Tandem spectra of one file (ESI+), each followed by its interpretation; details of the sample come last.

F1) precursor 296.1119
67.0542 ... 6 [C5H7+],
81.0698 ... 15 [C6H9+],
95.0854 ... 5 [C7H11+],
101.0595 ... 4 [C5H9O2+],
120.0806 ... 10 [C8H10N+],
121.1010 ... 10,
123.1166 ... 13 [C9H15+],
129.0544 ... 10 [C6H9O3+],
143.0943 ... 4,
150.0911 ... 29 [C9H12NO+],
158.0957 ... 5 [C11H12N+],
162.0908 ... 6 [C10H12NO+],
167.1061 ... 5 [C10H15O2+],
168.1015 ... 13 [C9H14NO2+],
176.1067 ... 15 [C11H14NO+],
185.1168 ... 9,
186.0909 ... 11 [C12H12NO+],
194.1175 ... 7 [C11H16NO2+],
202.1070 ... 6,
204.1019 ... 15 [C12H14NO2+ (loss of C2H4O4)],
205.0858 ... 6 [C12H13O3+ (loss of C2H5NO3)],
207.0650 ... 6 [C11H11O4+ (loss of C3H7NO2)],
209.0441 ... 5 [C10H9O5+ (loss of C4H9NO)],
212.9715 ... 31,
226.9507 ... 22,
230.9821 ... 38,
231.0647 ... 8 [C13H11O4+ (loss of CH7NO2)],
232.0963 ... 61 [C13H14NO3+ (loss of CH2O2 + H2O)],
235.0596 ... 11 [C12H11O5+ (loss of C2H7NO)],
250.1069 ... 100 [C13H16NO4+ (loss of CH2O2)],
251.1101 ... 7,
253.9978 ... 5,
258.0647 ... 13,
272.0704 ... 8,
273.0291 ... 22,
278.1020 ... 8 [C14H16NO5+ (loss of H2O)]
What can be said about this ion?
Ion C14H18NO6+, likely [M+H]+ of C14H17NO6; structure open. Eluted at 3.3 min.

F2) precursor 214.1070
57.0701 ... 10 [C4H9+],
69.0698 ... 4 [C5H9+],
81.0698 ... 2,
84.0806 ... 2,
85.0646 ... 6 [C5H9O+],
86.0963 ... 5 [C5H12N+],
95.0853 ... 1,
98.0235 ... 1,
102.0184 ... 2,
111.0803 ... 2,
112.0755 ... 6 [C6H10NO+],
126.0912 ... 2,
127.0751 ... 1,
128.0340 ... 5 [C5H6NO3+ (loss of C5H10O)],
129.0909 ... 2,
140.0340 ... 12 [C6H6NO3+ (loss of C4H10O)],
142.0498 ... 2,
144.1017 ... 2,
150.0492 ... 1,
151.0745 ... 1,
153.0909 ... 2,
154.0498 ... 2,
154.0858 ... 3,
168.1015 ... 4,
172.0965 ... 100 [C8H14NO3+ (loss of C2H2O)],
173.1000 ... 4,
179.0700 ... 2,
196.0965 ... 19 [C10H14NO3+ (loss of H2O)],
197.0998 ... 1,
214.1069 ... 28 [C10H16NO4+ precursor]
Annotation?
Ion C10H16NO4+, likely [M+H]+ of C10H15NO4; structure open. Eluted at 3.4 min.

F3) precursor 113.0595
53.0025 ... 2,
55.0181 ... 1,
56.0498 ... 1,
57.0338 ... 1,
67.0543 ... 5 [C5H7+ (loss of CH2O2)],
68.0495 ... 4,
69.0335 ... 61 [C4H5O+ (loss of C2H4O)],
69.0699 ... 4 [C5H9+ (loss of CO2)],
70.0287 ... 5,
70.0367 ... 2,
70.0651 ... 2,
71.0491 ... 2 [C4H7O+ (loss of C2H2O)],
72.0808 ... 1,
72.9371 ... 2,
79.0542 ... 6,
84.0806 ... 1,
85.0645 ... 2,
86.0598 ... 1,
90.9476 ... 1,
95.0127 ... 1,
95.0490 ... 3 [C6H7O+ (loss of H2O)],
95.0855 ... 2,
96.0078 ... 3,
96.0806 ... 8,
97.0647 ... 2,
113.0595 ... 100 [C6H9O2+ precursor]
Identity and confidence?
Composition C6H9O2+; not identified further. Possibly formed in the source. Eluted at 3.4 min.

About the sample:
Source: Alternaria
Mass spectrometer: Q Exactive
Preparation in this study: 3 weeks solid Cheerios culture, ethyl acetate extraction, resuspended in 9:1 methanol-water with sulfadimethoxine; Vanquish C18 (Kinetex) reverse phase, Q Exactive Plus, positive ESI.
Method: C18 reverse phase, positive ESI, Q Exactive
Extract: ethyl acetate
Material: fungal culture extract
Time: 3 weeks
Project: Chemical and Genetic Fungal Diversity
Tags: LCMS, ALTERNARIA
